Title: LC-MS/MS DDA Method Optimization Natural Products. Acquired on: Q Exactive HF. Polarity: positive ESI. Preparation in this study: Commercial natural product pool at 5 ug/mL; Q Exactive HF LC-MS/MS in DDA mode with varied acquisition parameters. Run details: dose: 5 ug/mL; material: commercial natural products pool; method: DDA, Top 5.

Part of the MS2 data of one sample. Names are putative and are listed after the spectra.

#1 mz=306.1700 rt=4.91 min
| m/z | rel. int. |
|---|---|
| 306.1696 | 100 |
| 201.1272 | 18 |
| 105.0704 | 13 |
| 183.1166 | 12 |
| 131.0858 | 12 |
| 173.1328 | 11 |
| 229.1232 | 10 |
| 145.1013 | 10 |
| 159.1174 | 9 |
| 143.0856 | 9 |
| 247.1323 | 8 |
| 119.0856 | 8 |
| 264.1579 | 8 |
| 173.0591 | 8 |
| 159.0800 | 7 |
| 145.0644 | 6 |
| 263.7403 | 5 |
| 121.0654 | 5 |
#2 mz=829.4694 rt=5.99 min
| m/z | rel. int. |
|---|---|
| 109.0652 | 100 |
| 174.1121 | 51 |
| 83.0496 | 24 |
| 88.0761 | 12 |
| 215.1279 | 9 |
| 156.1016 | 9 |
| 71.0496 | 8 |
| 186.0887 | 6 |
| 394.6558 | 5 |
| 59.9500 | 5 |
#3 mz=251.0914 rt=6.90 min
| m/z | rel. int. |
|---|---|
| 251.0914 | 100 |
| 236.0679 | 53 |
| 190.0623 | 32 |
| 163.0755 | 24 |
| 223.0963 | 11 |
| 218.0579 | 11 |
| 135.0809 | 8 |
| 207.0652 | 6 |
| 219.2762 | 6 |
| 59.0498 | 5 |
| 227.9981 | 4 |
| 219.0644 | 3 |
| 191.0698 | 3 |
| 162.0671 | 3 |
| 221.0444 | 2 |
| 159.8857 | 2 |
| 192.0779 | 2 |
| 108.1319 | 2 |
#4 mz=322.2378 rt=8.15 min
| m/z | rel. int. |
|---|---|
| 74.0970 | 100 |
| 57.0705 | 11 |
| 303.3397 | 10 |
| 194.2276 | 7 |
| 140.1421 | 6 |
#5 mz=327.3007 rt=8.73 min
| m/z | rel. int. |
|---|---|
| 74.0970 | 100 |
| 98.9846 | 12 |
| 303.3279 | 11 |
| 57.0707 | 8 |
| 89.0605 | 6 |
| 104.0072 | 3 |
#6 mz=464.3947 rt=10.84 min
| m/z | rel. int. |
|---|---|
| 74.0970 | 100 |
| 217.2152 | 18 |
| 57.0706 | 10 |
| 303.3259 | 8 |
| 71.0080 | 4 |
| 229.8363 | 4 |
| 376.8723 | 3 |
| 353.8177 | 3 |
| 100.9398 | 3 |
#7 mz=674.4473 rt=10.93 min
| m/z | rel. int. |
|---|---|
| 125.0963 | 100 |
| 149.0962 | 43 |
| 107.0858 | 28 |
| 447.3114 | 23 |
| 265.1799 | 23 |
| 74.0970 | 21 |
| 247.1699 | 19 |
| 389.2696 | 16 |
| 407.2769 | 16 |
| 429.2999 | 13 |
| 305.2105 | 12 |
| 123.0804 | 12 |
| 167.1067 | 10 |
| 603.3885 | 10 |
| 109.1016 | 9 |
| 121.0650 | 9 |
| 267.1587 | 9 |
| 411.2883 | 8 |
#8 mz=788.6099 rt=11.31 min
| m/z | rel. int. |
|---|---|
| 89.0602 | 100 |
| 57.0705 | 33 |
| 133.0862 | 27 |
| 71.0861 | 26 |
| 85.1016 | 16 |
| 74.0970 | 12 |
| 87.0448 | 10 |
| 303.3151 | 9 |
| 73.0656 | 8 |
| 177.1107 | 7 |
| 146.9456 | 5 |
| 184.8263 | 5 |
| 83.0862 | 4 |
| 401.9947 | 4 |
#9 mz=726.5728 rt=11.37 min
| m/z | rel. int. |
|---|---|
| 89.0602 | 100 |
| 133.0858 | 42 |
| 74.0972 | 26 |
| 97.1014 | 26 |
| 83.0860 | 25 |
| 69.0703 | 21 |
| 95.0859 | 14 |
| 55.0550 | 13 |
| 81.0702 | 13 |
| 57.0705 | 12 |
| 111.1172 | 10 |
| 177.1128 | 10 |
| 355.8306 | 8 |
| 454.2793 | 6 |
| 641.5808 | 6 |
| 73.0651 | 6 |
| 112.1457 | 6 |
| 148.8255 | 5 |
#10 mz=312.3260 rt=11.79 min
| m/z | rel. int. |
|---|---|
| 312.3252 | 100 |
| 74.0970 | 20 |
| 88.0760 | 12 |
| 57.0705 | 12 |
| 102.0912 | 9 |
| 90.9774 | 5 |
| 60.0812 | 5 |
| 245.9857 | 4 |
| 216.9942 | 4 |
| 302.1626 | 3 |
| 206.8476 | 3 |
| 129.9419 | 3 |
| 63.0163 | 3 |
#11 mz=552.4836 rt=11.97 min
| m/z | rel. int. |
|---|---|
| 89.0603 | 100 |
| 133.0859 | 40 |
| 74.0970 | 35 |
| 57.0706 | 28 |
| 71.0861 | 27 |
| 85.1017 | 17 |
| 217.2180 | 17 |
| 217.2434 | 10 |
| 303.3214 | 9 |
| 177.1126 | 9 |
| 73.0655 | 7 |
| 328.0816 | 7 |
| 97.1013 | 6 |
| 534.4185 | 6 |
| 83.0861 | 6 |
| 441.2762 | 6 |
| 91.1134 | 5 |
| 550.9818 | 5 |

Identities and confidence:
1 (306.1700): Ion formula C17H24NO4+; adduct and structure open.
2 (829.4694): Ion formula C41H69N2O15+; adduct and structure open.
3 (251.0914): Ion formula C13H15O5+; adduct and structure open.
4 (322.2378): Ion formula C19H32NO3+; adduct and structure open.
5 (327.3007): Ion formula C19H39N2O2+; adduct and structure open.
6 (464.3947): Ion formula C25H54NO6+; adduct and structure open. This ion alone may not settle the call.
7 (674.4473): Ion formula C35H64NO11+; adduct and structure open.
8 (788.6099): Likely formula C40H82O13 ([M+NH4]+, ion C40H86NO13+).
Possible structures for C40H82O13 [M+NH4]+ (probability): CCCCCCCCCCCCCCCCOCCOCCOCCOCCOCCOCCOCCOCCOCCOCCOCCOCCO (0.48) | CCCCCCCCCCCCC(CC)COCCOCCOCCOCCOCCOCCOCCOCCOCCOCCOCCOCCO (0.03) | other (0.49)
9 (726.5728): Ion formula C38H80NO11+; adduct and structure open.
10 (312.3260): Likely formula C20H41NO ([M+H]+, ion C20H42NO+). Class: Fatty Acyls.
11 (552.4836): Ion formula C30H66NO7+; adduct and structure open. Class: Organooxygen compounds.
